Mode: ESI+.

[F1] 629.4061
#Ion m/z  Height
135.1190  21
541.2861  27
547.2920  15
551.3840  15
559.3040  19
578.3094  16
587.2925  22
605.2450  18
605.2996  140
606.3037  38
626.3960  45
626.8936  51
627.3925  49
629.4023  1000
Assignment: No confident match or formula. Retention 5.6 min.

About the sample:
Organism or sample type: Mus musculus
Mass spectrometer: maXis
Preparation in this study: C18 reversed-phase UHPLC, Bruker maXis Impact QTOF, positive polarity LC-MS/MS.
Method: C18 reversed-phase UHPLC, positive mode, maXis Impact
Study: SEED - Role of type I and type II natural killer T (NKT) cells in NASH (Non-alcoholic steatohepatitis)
